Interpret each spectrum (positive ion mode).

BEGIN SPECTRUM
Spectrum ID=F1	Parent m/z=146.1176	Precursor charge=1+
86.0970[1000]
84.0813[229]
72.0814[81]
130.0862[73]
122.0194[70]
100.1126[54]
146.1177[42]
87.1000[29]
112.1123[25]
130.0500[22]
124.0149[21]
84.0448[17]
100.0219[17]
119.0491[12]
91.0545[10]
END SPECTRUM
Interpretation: Assigned ions: 130.0862 C6H12NO2+, 86.0970 C5H12N+, 84.0813 C5H10N+, 72.0814 C4H10N+. Ion formula C7H16NO2+; adduct and structure open. Class: Carboxylic acids and derivatives. Retention 45 s.

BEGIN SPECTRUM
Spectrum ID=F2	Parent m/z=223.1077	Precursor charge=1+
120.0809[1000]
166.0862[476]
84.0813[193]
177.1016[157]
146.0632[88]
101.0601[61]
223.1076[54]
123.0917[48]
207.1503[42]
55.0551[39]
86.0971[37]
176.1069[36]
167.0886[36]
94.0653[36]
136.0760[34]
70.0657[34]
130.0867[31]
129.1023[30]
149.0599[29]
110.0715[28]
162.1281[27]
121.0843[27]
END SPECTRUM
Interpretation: Fragment formulas: 177.1016 C10H13N2O+, 166.0862 C9H12NO2+, 120.0809 C8H10N+, 101.0601 C5H9O2+, 84.0813 C5H10N+, 55.0551 C4H7+. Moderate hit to Glycyl-L-phenylalanine, NCC(=O)NC(Cc1ccccc1)C(=O)O; C11H14N2O3 as [M+H]+. The formula is firmer than the structure. Retention 46 s.

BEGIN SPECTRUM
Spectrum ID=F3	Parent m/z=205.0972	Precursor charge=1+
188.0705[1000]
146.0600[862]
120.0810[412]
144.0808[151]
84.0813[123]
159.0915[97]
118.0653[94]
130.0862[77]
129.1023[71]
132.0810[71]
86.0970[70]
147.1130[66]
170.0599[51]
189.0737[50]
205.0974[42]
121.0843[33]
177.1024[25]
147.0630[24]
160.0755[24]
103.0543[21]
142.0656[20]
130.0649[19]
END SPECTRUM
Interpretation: Neutral losses: H3N (ammonia) to 188.0705. C11H12N2O2, [M+H]+: Tryptophan or an isomer (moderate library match). NC(Cc1c[nH]c2ccccc12)C(=O)O Alternative with the same formula: O=C(O)CNCc1c[nH]c2ccccc12. Compound class: Indoles and derivatives. Retention 48 s.

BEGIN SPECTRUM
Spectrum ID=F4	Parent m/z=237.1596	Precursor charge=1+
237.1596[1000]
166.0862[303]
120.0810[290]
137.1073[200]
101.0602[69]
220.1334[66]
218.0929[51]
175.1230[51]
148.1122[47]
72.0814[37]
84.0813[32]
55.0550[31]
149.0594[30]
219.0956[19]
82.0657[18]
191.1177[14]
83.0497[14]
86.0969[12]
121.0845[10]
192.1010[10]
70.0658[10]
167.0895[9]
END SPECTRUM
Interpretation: Assigned ions: 166.0862 C9H12NO2+, 137.1073 C8H13N2+, 120.0810 C8H10N+. Tentative composition C13H21N2O2+. Retention 50 s.

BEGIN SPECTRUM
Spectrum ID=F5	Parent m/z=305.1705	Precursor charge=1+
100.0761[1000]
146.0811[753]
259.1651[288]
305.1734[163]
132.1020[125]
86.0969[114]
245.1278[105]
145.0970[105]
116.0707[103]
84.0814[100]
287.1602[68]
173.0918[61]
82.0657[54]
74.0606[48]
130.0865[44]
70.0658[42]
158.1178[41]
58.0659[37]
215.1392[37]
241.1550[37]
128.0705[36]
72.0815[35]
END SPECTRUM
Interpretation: Main product ions: 259.1651 C12H23N2O4+, 146.0811 C6H12NO3+, 100.0761 C5H10NO+. C13H25N2O6+; most likely C13H24N2O6 as [M+H]+. No structure assigned. Class: Carboxylic acids and derivatives. Retention 56 s.
Candidates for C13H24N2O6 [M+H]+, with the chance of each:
- CCC(C)C(NC(=O)C(NC(C)C(=O)O)C(C)O)C(=O)O (in silico): 0.05
- CCC(C)C(NC(=O)C(C)NC(C(=O)O)C(C)O)C(=O)O (in silico): 0.05
- not listed: 0.90

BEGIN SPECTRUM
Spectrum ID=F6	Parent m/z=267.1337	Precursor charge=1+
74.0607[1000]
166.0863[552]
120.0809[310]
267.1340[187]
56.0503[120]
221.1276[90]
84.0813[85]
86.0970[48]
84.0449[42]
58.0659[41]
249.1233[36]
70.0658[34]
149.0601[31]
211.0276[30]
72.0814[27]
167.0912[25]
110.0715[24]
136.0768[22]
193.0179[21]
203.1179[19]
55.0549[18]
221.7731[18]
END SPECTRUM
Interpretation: Marker ions: 120.0809 phenylalanine immonium. Level 2: H-Thr-Phe-OH | C13H18N2O4 | [M+H]+ | C(C)(O)C(N)C(=O)NC(Cc1ccccc1)C(=O)O. Retention 57 s.

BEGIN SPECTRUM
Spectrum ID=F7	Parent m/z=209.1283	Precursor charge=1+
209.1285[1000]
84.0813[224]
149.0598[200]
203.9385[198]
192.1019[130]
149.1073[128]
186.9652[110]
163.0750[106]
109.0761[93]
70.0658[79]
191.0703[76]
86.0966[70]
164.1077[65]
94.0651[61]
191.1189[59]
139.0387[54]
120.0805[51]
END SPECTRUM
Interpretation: Fragments: 192.1019 C11H14NO2+, 163.0750 C10H11O2+, 149.1073 C9H13N2+, 149.0598 C9H9O2+, 109.0761 C6H9N2+, 84.0813 C5H10N+. Ion formula C11H17N2O2+; adduct and structure open. Retention 60 s.

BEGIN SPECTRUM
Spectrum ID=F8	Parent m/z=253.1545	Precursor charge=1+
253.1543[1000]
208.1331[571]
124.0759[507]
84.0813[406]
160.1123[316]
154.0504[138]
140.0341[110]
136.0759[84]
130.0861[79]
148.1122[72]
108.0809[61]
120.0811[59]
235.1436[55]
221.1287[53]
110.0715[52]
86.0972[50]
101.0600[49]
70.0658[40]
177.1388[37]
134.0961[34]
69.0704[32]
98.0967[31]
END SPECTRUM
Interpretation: Assigned ions: 208.1331 C12H18NO2+, 124.0759 C7H10NO+. Tentative composition C13H21N2O3+. Retention 63 s.

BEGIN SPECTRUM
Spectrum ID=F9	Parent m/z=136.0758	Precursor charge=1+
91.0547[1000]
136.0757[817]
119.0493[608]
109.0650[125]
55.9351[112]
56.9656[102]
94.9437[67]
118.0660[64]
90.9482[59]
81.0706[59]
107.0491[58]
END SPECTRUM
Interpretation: Fragments: 119.0493 C8H7O+, 118.0660 C8H8N+, 109.0650 C7H9O+, 107.0491 C7H7O+, 91.0547 C7H7+, 81.0706 C6H9+. Ion formula C8H10NO+; adduct and structure open. Retention 64 s.

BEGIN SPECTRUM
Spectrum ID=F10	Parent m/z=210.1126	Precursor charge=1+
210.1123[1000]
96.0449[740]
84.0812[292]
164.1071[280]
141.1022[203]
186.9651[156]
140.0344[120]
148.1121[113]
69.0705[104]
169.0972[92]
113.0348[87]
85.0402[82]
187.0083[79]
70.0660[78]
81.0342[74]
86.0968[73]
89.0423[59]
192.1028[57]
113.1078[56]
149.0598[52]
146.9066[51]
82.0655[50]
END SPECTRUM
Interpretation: Ion formula C11H16NO3+; adduct and structure open. Retention 67 s.
Candidates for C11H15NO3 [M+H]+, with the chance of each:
- CC(C)CCOC(=O)c1cccnc1O (in silico): 0.08
- CCC(C)COC(=O)c1cccnc1O (in silico): 0.04
- not listed: 0.88

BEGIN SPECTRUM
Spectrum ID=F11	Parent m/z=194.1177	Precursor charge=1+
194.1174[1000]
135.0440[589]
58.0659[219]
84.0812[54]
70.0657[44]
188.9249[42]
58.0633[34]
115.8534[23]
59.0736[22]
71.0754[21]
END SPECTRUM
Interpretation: Assigned ions: 135.0440 C8H7O2+, 84.0812 C5H10N+, 58.0659 C3H8N+. Ion formula C11H16NO2+; adduct and structure open. Retention 68 s.
Candidates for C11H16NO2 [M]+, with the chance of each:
- trimethyl-(2-oxo-2-phenoxyethyl)azanium, C[N+](C)(C)CC(=O)Oc1ccccc1: 0.11
- not listed: 0.89

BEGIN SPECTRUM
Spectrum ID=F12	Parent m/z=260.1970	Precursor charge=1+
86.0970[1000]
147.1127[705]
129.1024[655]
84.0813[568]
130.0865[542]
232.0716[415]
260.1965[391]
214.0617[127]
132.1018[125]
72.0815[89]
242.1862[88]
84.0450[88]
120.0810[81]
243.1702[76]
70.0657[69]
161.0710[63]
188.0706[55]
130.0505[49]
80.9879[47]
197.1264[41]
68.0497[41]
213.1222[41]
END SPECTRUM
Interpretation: Fragment formulas: 147.1127 C6H15N2O2+, 132.1018 C6H14NO2+, 130.0865 C6H12NO2+, 129.1024 C6H13N2O+, 86.0970 C5H12N+, 84.0813 C5H10N+. C12H26N3O3+; most likely C12H25N3O3 as [M+H]+. No structure assigned. Retention 68 s.

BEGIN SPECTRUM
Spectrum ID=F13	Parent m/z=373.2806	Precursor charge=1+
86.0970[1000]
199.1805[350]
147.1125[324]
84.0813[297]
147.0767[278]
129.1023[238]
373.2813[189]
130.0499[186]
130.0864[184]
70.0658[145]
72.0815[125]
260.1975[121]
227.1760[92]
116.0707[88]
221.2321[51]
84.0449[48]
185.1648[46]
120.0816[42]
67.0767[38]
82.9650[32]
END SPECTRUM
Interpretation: Fragments: 199.1805 C11H23N2O+, 147.1125 C6H15N2O2+, 130.0499 C5H8NO3+, 129.1023 C6H13N2O+, 86.0970 C5H12N+, 84.0813 C5H10N+. Putatively isoleucylisoleucyllysine (C18H36N4O4, [M+H]+): CCC(C)C(N)C(=O)NC(C(=O)NC(CCCCN)C(=O)O)C(C)CC Regioisomers cannot be ruled out by MS2. (Organic Polymers / Polypeptides). Retention 69 s.

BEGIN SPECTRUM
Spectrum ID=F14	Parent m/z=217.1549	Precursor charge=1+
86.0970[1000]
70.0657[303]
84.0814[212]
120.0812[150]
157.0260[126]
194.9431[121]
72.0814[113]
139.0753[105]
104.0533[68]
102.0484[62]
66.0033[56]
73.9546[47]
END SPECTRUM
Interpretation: Fragments: 120.0812 C8H10N+, 86.0970 C5H12N+, 84.0814 C5H10N+, 70.0657 C4H8N+. C10H21N2O3+; most likely C10H20N2O3 as [M+H]+. No structure assigned. Retention 70 s.

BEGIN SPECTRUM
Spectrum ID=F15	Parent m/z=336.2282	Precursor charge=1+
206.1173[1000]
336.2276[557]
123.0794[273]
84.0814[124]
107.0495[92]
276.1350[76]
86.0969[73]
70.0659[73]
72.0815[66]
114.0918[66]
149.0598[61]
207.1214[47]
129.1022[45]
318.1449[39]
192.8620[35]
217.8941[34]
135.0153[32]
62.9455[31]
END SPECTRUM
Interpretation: Assigned ions: 206.1173 C12H16NO2+, 107.0495 C7H7O+, 84.0814 C5H10N+. Tentative composition C18H30N3O3+. Retention 72 s.
Candidates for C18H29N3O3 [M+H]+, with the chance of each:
- CC(=O)NCCCCNCCCNC(=O)CCc1ccc(O)cc1 (in silico): 0.17
- not listed: 0.83

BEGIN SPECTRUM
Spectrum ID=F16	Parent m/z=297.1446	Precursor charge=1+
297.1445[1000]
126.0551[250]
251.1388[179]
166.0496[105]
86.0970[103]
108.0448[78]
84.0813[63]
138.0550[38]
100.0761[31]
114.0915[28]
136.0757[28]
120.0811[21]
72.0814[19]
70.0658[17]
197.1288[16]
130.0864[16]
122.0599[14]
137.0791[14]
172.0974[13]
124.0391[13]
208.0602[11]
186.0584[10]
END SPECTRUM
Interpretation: Fragment formulas: 251.1388 C13H19N2O3+, 126.0551 C6H8NO2+. C14H21N2O5+; most likely C14H20N2O5 as [M+H]+. No structure assigned. Class: Carboxylic acids and derivatives. Retention 73 s.

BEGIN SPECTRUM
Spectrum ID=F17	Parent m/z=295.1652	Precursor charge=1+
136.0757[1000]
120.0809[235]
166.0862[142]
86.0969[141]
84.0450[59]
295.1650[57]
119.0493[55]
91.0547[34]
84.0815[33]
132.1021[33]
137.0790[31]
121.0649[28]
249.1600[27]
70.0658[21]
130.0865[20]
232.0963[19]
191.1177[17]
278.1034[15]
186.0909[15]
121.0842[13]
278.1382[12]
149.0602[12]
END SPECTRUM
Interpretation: Diagnostic: 136.0757 tyrosine immonium, 120.0809 phenylalanine immonium, 86.0969 leucine/isoleucine immonium. Putatively H-Tyr-Leu-OH (C15H22N2O4, [M+H]+): CC(C)CC(NC(=O)C(N)Cc1ccc(O)cc1)C(=O)O Stereochemistry is not determined. Retention 79 s.

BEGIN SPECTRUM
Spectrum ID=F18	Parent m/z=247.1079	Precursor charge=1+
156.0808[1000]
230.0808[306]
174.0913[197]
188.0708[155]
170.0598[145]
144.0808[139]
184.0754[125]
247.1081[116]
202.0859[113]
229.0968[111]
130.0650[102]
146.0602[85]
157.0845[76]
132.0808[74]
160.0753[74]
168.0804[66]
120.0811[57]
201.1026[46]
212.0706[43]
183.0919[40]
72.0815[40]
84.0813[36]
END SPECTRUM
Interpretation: Peaks explained: 230.0808 C13H12NO3+, 188.0708 C11H10NO2+, 174.0913 C11H12NO+, 170.0598 C11H8NO+, 156.0808 C11H10N+, 144.0808 C10H10N+. C13H15N2O3+; most likely C13H14N2O3 as [M+H]+. No structure assigned. Retention 81 s.
Candidates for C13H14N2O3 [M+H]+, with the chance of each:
- O=C(O)C1Cc2c([nH]c3ccccc23)C(CO)N1: 0.43
- 2-amino-5-(1H-indol-3-yl)-4-oxopentanoic acid, NC(CC(=O)Cc1c[nH]c2ccccc12)C(=O)O: 0.04
- not listed: 0.53

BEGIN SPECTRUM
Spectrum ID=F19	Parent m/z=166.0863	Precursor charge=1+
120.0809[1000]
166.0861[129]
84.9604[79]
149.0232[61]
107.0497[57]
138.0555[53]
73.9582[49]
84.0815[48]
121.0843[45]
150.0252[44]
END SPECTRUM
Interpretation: Peaks explained: 138.0555 C7H8NO2+, 120.0809 C8H10N+, 107.0497 C7H7O+, 84.0815 C5H10N+. C9H12NO2+; most likely C9H11NO2 as [M+H]+. No structure assigned. Class: Carboxylic acids and derivatives. Retention 90 s.
Candidates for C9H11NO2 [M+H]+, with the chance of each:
- Phenylalanine, NC(Cc1ccccc1)C(=O)O: 0.45
- not listed: 0.55

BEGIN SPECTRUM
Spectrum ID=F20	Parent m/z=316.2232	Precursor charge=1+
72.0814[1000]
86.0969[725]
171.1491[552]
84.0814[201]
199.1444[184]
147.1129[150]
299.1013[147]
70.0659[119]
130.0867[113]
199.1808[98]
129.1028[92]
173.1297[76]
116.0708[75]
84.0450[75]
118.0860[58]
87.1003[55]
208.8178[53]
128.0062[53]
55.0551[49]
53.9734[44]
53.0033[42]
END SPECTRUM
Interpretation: Assigned ions: 171.1491 C9H19N2O+, 86.0969 C5H12N+, 72.0814 C4H10N+. C15H30N3O4+; most likely C15H29N3O4 as [M+H]+. No structure assigned. Retention 99 s.
Candidates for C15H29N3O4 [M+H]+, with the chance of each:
- CC(C)C(N)C(=O)NC(C(=O)NC(C(=O)O)C(C)C)C(C)C: 0.25
- not listed: 0.75

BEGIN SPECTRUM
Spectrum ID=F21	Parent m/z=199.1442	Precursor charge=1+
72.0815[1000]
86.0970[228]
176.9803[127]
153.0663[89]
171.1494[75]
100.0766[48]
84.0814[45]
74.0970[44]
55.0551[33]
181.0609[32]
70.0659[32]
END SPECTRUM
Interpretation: Ion formula C10H19N2O2+; adduct and structure open. Retention 100 s.
Candidates, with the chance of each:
- 3,6-Diisopropylpiperazine-2,5-dione, CC(C)C1NC(=O)C(C(C)C)NC1=O as [M+H]+: 0.18
- 3-propan-2-yl-6-propylpiperazine-2,5-dione, CCCC1NC(=O)C(C(C)C)NC1=O as [M+H]+: 0.04
- Valylvaline, CC(C)C(N)C(=O)NC(C(=O)O)C(C)C as [M+H-H2O]+: 0.04
- not listed: 0.74

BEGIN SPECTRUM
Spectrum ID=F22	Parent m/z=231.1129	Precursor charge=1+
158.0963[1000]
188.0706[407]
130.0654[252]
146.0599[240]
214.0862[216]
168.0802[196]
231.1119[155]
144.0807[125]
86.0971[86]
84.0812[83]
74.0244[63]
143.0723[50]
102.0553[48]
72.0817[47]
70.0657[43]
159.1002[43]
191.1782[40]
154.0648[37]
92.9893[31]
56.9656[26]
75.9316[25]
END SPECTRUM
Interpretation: Fragments: 188.0706 C11H10NO2+, 158.0963 C11H12N+. Tetrahydroharman-3-carboxylic acid, C13H14N2O2, [M+H]+, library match (level 2). SMILES CC1NC(C(=O)O)Cc2c1[nH]c1ccccc21. Retention 106 s.

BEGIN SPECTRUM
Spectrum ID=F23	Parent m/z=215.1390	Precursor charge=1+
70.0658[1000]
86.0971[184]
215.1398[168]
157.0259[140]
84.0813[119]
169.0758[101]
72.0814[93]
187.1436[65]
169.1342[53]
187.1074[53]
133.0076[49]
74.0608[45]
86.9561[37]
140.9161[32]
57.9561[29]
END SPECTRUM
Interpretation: C10H19N2O3+; most likely C10H18N2O3 as [M+H]+. No structure assigned. Class: Carboxylic acids and derivatives. Retention 117 s.
Candidates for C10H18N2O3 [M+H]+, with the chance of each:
- H-Pro-Val-OH, CC(C)C(NC(=O)C1CCCN1)C(=O)O: 0.24
- not listed: 0.76

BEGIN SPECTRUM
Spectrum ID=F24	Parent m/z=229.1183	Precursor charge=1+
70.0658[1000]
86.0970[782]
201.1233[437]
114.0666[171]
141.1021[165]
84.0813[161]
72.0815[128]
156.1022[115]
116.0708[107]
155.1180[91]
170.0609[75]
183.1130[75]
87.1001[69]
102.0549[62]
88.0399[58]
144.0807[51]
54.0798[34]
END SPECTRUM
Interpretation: Assigned ions: 201.1233 C9H17N2O3+, 86.0970 C5H12N+, 70.0658 C4H8N+. Ion formula C10H17N2O4+; adduct and structure open. Class: Carboxylic acids and derivatives. Retention 120 s.
Candidates, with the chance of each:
- CC(C)CC1NC(=O)C(CC(=O)O)NC1=O as [M+H]+: 0.10
- Asp-Ile, CCC(C)C(NC(=O)C(N)CC(=O)O)C(=O)O as [M+H-H2O]+: 0.05
- aspartylleucine, CC(C)CC(NC(=O)C(N)CC(=O)O)C(=O)O as [M+H-H2O]+: 0.04
- not listed: 0.81

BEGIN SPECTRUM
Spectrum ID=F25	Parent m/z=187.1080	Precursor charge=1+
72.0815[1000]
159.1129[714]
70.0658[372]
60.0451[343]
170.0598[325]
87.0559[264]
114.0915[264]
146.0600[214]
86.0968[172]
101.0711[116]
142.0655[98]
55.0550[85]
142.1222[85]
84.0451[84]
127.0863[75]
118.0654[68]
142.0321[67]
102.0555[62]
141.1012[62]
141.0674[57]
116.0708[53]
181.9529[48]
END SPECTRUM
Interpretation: Ion formula C8H15N2O3+; adduct and structure open. Retention 120 s.
Candidates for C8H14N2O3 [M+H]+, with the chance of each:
- 3-(hydroxymethyl)-6-propan-2-ylpiperazine-2,5-dione, CC(C)C1NC(=O)C(CO)NC1=O: 0.26
- not listed: 0.74

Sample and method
Sample origin: Rattus norvegicus
Mass spectrometer: Q Exactive
Treatment: prebiotic diet (GOS and polydextrose)
Extract: methanol-water methanol-water (1:1)
Time: time point 1
Material: feces
Strain: Sprague Dawley
Latitude and longitude as deposited: 42.06 N, 87.67 W
Method: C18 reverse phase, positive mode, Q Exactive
Data set: ONR Primary - Stool and Plasma
Keywords: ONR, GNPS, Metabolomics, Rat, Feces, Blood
